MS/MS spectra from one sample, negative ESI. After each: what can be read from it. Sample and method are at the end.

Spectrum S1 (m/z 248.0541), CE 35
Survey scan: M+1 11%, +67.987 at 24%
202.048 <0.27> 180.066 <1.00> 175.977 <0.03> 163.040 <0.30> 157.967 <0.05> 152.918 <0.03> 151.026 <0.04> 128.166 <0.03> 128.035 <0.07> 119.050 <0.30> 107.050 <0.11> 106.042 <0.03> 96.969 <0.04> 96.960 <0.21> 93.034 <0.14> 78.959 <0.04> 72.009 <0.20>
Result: Composition C10H11NNaO5-; not identified further. This ion alone may not settle the call. (p = 0.98). Observed at 2.4 min.
Fragment ions: 72.009: C2H2NO2-; 93.034: C6H5O-; 107.050: C7H7O-; 119.050: C8H7O-; 128.035: C5H6NO3-; 163.040: C9H7O3- loss of CH4NNaO2; 180.066: C9H10NO3- loss of CHNaO2; 202.048: C9H9NNaO3- loss of CH2O2

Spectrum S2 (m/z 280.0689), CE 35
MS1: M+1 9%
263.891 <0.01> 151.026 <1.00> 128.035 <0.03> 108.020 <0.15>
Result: Likely formula C10H11N5O5 ([M-H]-, ion C10H10N5O5-). Likely class: Carboxylic acids and derivatives. (p = 0.99). Observed at 2.3 min.
Fragment ions: 108.020: C4H2N3O-; 151.026: C5H3N4O2-

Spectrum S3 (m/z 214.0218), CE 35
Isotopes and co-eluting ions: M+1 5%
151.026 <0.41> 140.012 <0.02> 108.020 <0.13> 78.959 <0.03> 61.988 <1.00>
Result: Best ion formula, uncertain: C5H4N5O5-. (p = 0.78). Observed at 2.4 min.
Fragment ions: 108.020: C4H2N3O-

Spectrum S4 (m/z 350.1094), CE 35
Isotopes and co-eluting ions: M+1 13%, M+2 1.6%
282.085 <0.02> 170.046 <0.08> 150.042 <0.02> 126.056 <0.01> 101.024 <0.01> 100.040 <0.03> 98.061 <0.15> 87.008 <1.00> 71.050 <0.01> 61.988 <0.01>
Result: Likely formula C13H21NO10 ([M-H]-, ion C13H20NO10-). Likely class: Organooxygen compounds. (p = 0.97). Observed at 2.4 min.
Structure candidates for C13H21NO10 [M-H]-, most likely first: 47% N-Acetyl-9-O-acetylneuraminic acid, CC(=O)NC1C(O)CC(O)(C(=O)O)OC1C(O)C(O)COC(C)=O; 10% 7-O-Acetyl-N-acetylneuraminic acid, CC(=O)NC1C(O)CC(O)(C(=O)O)OC1C(OC(C)=O)C(O)CO; 5% CC(=O)NC(C(O)CC(=O)C(=O)O)C(O)C(O)C(O)COC(C)=O; 4% CC(=O)NC1C(O)CC(O)(C(=O)O)OC1C(O)C(CO)OC(C)=O; 3% CC(=O)NC1C(OC(C)=O)CC(O)(C(=O)O)OC1C(O)C(O)CO; 31% none of these
Fragment ions: 87.008: C3H3O3-; 98.061: C5H8NO-; 170.046: C7H8NO4-

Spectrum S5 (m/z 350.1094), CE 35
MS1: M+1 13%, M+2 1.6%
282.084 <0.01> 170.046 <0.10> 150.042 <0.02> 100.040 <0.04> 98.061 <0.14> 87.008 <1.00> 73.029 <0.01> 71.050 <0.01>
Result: Likely formula C13H21NO10 ([M-H]-, ion C13H20NO10-). Likely class: Organooxygen compounds. (p = 0.97). Observed at 2.2 min.
Structure candidates for C13H21NO10 [M-H]-, most likely first: 47% N-Acetyl-9-O-acetylneuraminic acid, CC(=O)NC1C(O)CC(O)(C(=O)O)OC1C(O)C(O)COC(C)=O; 10% 7-O-Acetyl-N-acetylneuraminic acid, CC(=O)NC1C(O)CC(O)(C(=O)O)OC1C(OC(C)=O)C(O)CO; 5% CC(=O)NC(C(O)CC(=O)C(=O)O)C(O)C(O)C(O)COC(C)=O; 4% CC(=O)NC1C(O)CC(O)(C(=O)O)OC1C(O)C(CO)OC(C)=O; 3% CC(=O)NC1C(OC(C)=O)CC(O)(C(=O)O)OC1C(O)C(O)CO; 31% none of these
Fragment ions: 87.008: C3H3O3-; 98.061: C5H8NO-; 170.046: C7H8NO4-

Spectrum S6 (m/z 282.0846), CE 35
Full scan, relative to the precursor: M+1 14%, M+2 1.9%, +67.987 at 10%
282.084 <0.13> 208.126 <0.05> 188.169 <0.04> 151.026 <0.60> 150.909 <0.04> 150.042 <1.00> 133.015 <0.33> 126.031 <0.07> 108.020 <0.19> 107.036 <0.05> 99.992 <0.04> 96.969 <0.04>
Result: C10H13N5O5, [M-H]-: Guanosine or an isomer (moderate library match). N=c1nc(O)c2ncn(C3OC(CO)C(O)C3O)c2[nH]1. Class: Nucleosides, nucleotides, and analogues > Purine nucleosides. Observed at 2.4 min.
Fragment ions: 107.036: C4H3N4-; 108.020: C4H2N3O-; 126.031: C4H4N3O2-; 150.042: C5H4N5O-; 282.084: C10H12N5O5- (precursor)

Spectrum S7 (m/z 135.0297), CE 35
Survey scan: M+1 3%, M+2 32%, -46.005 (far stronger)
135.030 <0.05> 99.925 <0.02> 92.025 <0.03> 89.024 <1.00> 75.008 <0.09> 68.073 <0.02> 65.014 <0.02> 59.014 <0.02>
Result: Composition C4H7O5-; not identified further. (p = 1.00). Observed at 2.5 min.
Fragment ions: 75.008: C2H3O3- loss of C2H4O2; 89.024: C3H5O3- loss of CH2O2; 135.030: C4H7O5- (precursor)

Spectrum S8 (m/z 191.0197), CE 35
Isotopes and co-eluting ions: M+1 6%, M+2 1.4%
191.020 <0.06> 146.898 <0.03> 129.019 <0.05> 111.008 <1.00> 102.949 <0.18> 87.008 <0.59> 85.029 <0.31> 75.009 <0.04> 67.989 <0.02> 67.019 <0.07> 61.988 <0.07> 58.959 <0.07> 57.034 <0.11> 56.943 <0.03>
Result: [M-H]- of Citric acid (C6H8O7); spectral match. O=C(O)CC(O)(CC(=O)O)C(=O)O. Class: Carboxylic acids and derivatives. Observed at 2.4 min.
Fragment ions: 57.034: C3H5O-; 67.019: C4H3O-; 85.029: C4H5O2-; 87.008: C3H3O3-; 111.008: C5H3O3- loss of CH4O4; 129.019: C5H5O4- loss of CH2O3; 191.020: C6H7O7- (precursor)

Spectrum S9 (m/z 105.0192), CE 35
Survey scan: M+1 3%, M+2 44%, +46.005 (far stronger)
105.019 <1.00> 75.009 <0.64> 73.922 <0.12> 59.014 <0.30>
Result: Composition C3H5O4-; not identified further. (p = 0.92). Observed at 2.2 min.
Fragment ions: 59.014: C2H3O2- loss of CH2O2; 75.009: C2H3O3- loss of CH2O; 105.019: C3H5O4- (precursor)

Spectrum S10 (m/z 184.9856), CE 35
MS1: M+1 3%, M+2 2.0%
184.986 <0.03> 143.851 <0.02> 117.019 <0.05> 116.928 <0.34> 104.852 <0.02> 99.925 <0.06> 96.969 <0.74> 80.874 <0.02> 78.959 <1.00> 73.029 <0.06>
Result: Likely formula C3H7O7P ([M-H]-, ion C3H6O7P-). (p = 0.99). Observed at 2.5 min.
Structure candidates for C3H7O7P [M-H]-, most likely first: 34% 2-phosphoglyceric acid, O=C(O)C(CO)OP(=O)(O)O; 30% 3-phosphoglyceric acid, O=C(O)C(O)COP(=O)(O)O; 4% phosphono 2,3-dihydroxypropanoate, O=C(OP(=O)(O)O)C(O)CO; 32% none of these
Fragment ions: 73.029: C3H5O2-; 78.959: O3P-; 96.969: H2O4P- loss of C3H4O3; 184.986: C3H6O7P- (precursor)

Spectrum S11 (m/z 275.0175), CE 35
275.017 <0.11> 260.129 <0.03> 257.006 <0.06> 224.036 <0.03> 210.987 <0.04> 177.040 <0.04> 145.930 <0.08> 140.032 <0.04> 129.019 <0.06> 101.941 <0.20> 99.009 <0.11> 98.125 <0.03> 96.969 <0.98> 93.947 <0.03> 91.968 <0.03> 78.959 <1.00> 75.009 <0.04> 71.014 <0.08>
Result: Level 2: 6-phosphogluconic acid | C6H13O10P | [M-H]- | O=C(O)C(O)C(O)C(O)C(O)COP(=O)(O)O A positional isomer or stereoisomer could give the same spectrum. Belongs to Organic oxygen compounds > Organooxygen compounds. Observed at 2.4 min.
Fragment ions: 71.014: C3H3O2-; 75.009: C2H3O3-; 78.959: O3P- metaphosphate; 96.969: H2O4P- dihydrogen phosphate; 99.009: C4H3O3-; 129.019: C5H5O4-; 177.040: C6H9O6- from *CC(O)C(O)C(O)C(O)C(=O)O; 257.006: C6H10O9P- loss of H2O; 275.017: C6H12O10P- (precursor)

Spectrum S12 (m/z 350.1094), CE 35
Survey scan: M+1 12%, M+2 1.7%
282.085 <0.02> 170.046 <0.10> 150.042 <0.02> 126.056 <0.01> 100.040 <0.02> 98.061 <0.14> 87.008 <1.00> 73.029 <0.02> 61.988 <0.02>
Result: Likely formula C13H21NO10 ([M-H]-, ion C13H20NO10-). Likely class: Organooxygen compounds. (p = 0.97). Observed at 2.5 min.
Structure candidates for C13H21NO10 [M-H]-, most likely first: 47% N-Acetyl-9-O-acetylneuraminic acid, CC(=O)NC1C(O)CC(O)(C(=O)O)OC1C(O)C(O)COC(C)=O; 10% 7-O-Acetyl-N-acetylneuraminic acid, CC(=O)NC1C(O)CC(O)(C(=O)O)OC1C(OC(C)=O)C(O)CO; 5% CC(=O)NC(C(O)CC(=O)C(=O)O)C(O)C(O)C(O)COC(C)=O; 4% CC(=O)NC1C(O)CC(O)(C(=O)O)OC1C(O)C(CO)OC(C)=O; 3% CC(=O)NC1C(OC(C)=O)CC(O)(C(=O)O)OC1C(O)C(O)CO; 31% none of these
Fragment ions: 87.008: C3H3O3-; 98.061: C5H8NO-; 170.046: C7H8NO4-

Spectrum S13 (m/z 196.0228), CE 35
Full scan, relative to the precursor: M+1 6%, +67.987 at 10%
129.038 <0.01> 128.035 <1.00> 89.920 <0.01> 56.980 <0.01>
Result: Composition C6H7NNaO5-; not identified further. Likely class: Carboxylic acids and derivatives. This ion alone may not settle the call. (p = 0.97). Observed at 2.2 min.
Fragment ions: 128.035: C5H6NO3- loss of CHNaO2

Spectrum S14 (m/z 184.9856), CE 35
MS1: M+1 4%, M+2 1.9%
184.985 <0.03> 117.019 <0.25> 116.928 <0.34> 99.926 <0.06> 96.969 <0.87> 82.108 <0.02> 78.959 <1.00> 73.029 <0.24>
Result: Likely formula C3H7O7P ([M-H]-, ion C3H6O7P-). (p = 0.98). Observed at 2.2 min.
Structure candidates for C3H7O7P [M-H]-, most likely first: 34% 2-phosphoglyceric acid, O=C(O)C(CO)OP(=O)(O)O; 30% 3-phosphoglyceric acid, O=C(O)C(O)COP(=O)(O)O; 4% phosphono 2,3-dihydroxypropanoate, O=C(OP(=O)(O)O)C(O)CO; 32% none of these
Fragment ions: 73.029: C3H5O2-; 78.959: O3P-; 96.969: H2O4P- loss of C3H4O3; 184.985: C3H6O7P- (precursor)

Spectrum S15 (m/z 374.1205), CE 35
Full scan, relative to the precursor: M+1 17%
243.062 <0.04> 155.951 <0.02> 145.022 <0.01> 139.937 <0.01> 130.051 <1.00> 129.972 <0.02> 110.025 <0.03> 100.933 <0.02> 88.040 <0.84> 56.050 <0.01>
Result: Formula C14H21N3O9 ([M-H]-), rings plus double bonds: 6. No structure assigned. Observed at 2.5 min.
Fragment ions: 88.040: C3H6NO2-; 130.051: C5H8NO3-

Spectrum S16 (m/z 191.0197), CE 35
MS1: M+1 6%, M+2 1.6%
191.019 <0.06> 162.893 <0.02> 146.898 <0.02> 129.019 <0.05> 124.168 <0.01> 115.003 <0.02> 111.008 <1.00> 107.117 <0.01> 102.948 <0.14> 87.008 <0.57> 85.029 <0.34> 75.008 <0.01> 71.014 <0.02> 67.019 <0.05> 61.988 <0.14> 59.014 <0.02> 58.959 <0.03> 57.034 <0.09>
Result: [M-H]- of Citric acid (C6H8O7); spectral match. O=C(O)CC(O)(CC(=O)O)C(=O)O. Class: Organic acids and derivatives / Carboxylic acids and derivatives. Observed at 2.2 min.
Fragment ions: 57.034: C3H5O-; 59.014: C2H3O2- acetate or sugar cross-ring ion; 67.019: C4H3O-; 85.029: C4H5O2-; 87.008: C3H3O3-; 111.008: C5H3O3- loss of CH4O4; 129.019: C5H5O4- loss of CH2O3; 191.019: C6H7O7- (precursor)

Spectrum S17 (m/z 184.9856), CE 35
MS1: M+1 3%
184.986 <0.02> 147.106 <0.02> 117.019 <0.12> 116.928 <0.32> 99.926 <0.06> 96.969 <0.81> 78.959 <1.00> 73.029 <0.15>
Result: Likely formula C3H7O7P ([M-H]-, ion C3H6O7P-). (p = 0.99). Observed at 2.3 min.
Structure candidates for C3H7O7P [M-H]-, most likely first: 34% 2-phosphoglyceric acid, O=C(O)C(CO)OP(=O)(O)O; 30% 3-phosphoglyceric acid, O=C(O)C(O)COP(=O)(O)O; 4% phosphono 2,3-dihydroxypropanoate, O=C(OP(=O)(O)O)C(O)CO; 32% none of these
Fragment ions: 73.029: C3H5O2-; 78.959: O3P-; 96.969: H2O4P- loss of C3H4O3; 184.986: C3H6O7P- (precursor)

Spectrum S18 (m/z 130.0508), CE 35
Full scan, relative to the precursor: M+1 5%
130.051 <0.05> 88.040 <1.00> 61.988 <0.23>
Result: Composition C5H8NO3-; not identified further. Likely class: Carboxylic acids and derivatives. (p = 0.99). Observed at 2.4 min.
Fragment ions: 88.040: C3H6NO2- loss of C2H2O; 130.051: C5H8NO3- (precursor)

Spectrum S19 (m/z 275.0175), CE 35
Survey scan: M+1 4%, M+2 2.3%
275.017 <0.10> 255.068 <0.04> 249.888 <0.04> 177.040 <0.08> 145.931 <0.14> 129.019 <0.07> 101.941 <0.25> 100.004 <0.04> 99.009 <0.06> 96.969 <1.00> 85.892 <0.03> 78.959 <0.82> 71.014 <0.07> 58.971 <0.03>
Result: Tentative: 6-phosphogluconic acid (C6H13O10P, [M-H]-), O=C(O)C(O)C(O)C(O)C(O)COP(=O)(O)O, or a close isomer. Compound class: Organic oxygen compounds / Organooxygen compounds. Observed at 2.4 min.
Fragment ions: 71.014: C3H3O2-; 78.959: O3P-; 96.969: H2O4P-; 99.009: C4H3O3-; 129.019: C5H5O4-; 177.040: C6H9O6- loss of H3PO4; 275.017: C6H12O10P- (precursor)

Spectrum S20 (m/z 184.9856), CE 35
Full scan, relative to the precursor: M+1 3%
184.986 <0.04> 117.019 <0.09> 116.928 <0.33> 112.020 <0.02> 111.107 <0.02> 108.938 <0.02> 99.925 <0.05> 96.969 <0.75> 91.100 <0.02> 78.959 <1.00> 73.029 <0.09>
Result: Likely formula C3H7O7P ([M-H]-, ion C3H6O7P-). (p = 0.99). Observed at 2.4 min.
Structure candidates for C3H7O7P [M-H]-, most likely first: 34% 2-phosphoglyceric acid, O=C(O)C(CO)OP(=O)(O)O; 30% 3-phosphoglyceric acid, O=C(O)C(O)COP(=O)(O)O; 4% phosphono 2,3-dihydroxypropanoate, O=C(OP(=O)(O)O)C(O)CO; 32% none of these
Fragment ions: 73.029: C3H5O2-; 78.959: O3P-; 96.969: H2O4P- loss of C3H4O3; 184.986: C3H6O7P- (precursor)

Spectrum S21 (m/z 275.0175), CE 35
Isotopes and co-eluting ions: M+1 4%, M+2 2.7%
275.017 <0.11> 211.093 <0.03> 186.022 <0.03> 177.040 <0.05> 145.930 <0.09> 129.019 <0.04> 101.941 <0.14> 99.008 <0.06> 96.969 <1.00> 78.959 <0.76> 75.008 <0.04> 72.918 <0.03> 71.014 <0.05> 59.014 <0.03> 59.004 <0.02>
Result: 6-phosphogluconic acid, C6H13O10P, [M-H]-, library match (level 2). SMILES O=C(O)C(O)C(O)C(O)C(O)COP(=O)(O)O Stereochemistry is not determined. Compound class: Organic oxygen compounds / Organooxygen compounds. Observed at 2.3 min.
Fragment ions: 59.014: C2H3O2- acetate or sugar cross-ring ion; 71.014: C3H3O2-; 75.008: C2H3O3-; 78.959: O3P- metaphosphate; 96.969: H2O4P- dihydrogen phosphate; 99.008: C4H3O3-; 129.019: C5H5O4-; 177.040: C6H9O6- from *CC(O)C(O)C(O)C(O)C(=O)O; 275.017: C6H12O10P- (precursor)

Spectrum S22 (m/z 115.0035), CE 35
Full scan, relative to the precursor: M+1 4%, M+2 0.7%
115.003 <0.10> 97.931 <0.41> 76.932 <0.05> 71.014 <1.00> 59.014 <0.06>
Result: Composition C4H3O4-; not identified further. Possibly formed in the source. (p = 1.00). Observed at 2.3 min.
Fragment ions: 59.014: C2H3O2- loss of C2O2; 71.014: C3H3O2- loss of CO2; 115.003: C4H3O4- (precursor)

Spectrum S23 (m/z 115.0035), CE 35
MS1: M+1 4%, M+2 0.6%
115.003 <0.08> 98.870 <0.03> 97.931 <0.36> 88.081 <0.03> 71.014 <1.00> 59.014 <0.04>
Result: Composition C4H3O4-; not identified further. Possibly formed in the source. (p = 1.00). Observed at 2.2 min.
Fragment ions: 59.014: C2H3O2- loss of C2O2; 71.014: C3H3O2- loss of CO2; 115.003: C4H3O4- (precursor)

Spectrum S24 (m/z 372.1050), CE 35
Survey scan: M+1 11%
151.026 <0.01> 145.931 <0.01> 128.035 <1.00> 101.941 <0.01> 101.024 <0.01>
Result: Formula C14H19N3O9 ([M-H]-), rings plus double bonds: 7. No structure assigned. Observed at 2.2 min.
Fragment ions: 128.035: C5H6NO3-

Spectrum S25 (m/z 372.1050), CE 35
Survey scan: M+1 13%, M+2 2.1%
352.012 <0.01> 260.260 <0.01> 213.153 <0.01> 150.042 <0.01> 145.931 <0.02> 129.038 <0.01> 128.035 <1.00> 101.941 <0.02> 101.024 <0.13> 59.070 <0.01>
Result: Ion C14H18N3O9-; neutral C14H19N3O9, RDBE 7; structure open. Observed at 2.4 min.
Fragment ions: 101.024: C4H5O3-; 128.035: C5H6NO3-

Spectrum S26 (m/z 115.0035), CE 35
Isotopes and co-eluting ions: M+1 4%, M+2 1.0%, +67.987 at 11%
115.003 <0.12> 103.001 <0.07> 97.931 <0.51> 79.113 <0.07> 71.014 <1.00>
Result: Composition C4H3O4-; not identified further. Possibly formed in the source. (p = 0.92). Observed at 2.4 min.
Fragment ions: 71.014: C3H3O2- loss of CO2; 115.003: C4H3O4- (precursor)

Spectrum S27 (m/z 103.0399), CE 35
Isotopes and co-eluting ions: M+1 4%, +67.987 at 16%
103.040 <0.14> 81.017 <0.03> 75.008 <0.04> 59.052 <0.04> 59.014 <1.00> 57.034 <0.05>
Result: Composition C4H7O3-; not identified further. (p = 0.99). Observed at 2.4 min.
Fragment ions: 57.034: C3H5O- loss of CH2O2; 59.014: C2H3O2- loss of C2H4O; 75.008: C2H3O3- loss of C2H4; 103.040: C4H7O3- (precursor)

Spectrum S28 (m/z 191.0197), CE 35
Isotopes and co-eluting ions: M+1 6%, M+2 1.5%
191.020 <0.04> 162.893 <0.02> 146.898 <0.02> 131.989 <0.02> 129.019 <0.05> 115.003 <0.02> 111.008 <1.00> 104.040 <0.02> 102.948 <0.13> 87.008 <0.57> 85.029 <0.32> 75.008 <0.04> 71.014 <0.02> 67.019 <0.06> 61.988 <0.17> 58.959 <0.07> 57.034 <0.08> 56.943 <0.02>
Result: Citric acid, C6H8O7, [M-H]-, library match (level 2). SMILES O=C(O)CC(O)(CC(=O)O)C(=O)O. Belongs to Organic acids and derivatives / Carboxylic acids and derivatives. Observed at 2.3 min.
Fragment ions: 57.034: C3H5O-; 67.019: C4H3O-; 85.029: C4H5O2-; 87.008: C3H3O3-; 111.008: C5H3O3- loss of CH4O4; 129.019: C5H5O4- loss of CH2O3; 191.020: C6H7O7- (precursor)

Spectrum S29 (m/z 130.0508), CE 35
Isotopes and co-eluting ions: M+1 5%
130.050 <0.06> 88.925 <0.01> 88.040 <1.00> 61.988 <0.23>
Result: Composition C5H8NO3-; not identified further. (p = 0.92). Observed at 2.3 min.
Fragment ions: 88.040: C3H6NO2- loss of C2H2O; 130.050: C5H8NO3- (precursor)

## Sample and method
Species: Homo sapiens
MS platform: Thermo Fusion Tribrid Orbitrap
Clinical group: ulcerative colitis
Material: colon biopsy
Treatment: before FMT-AID
Run details: sample source: Biopsy; factor: Pre-FMT; chromatography: Reversed phase; ACQUITY UPLC CSH C18 (100 x 1 mm, 1.7 um)
Dataset: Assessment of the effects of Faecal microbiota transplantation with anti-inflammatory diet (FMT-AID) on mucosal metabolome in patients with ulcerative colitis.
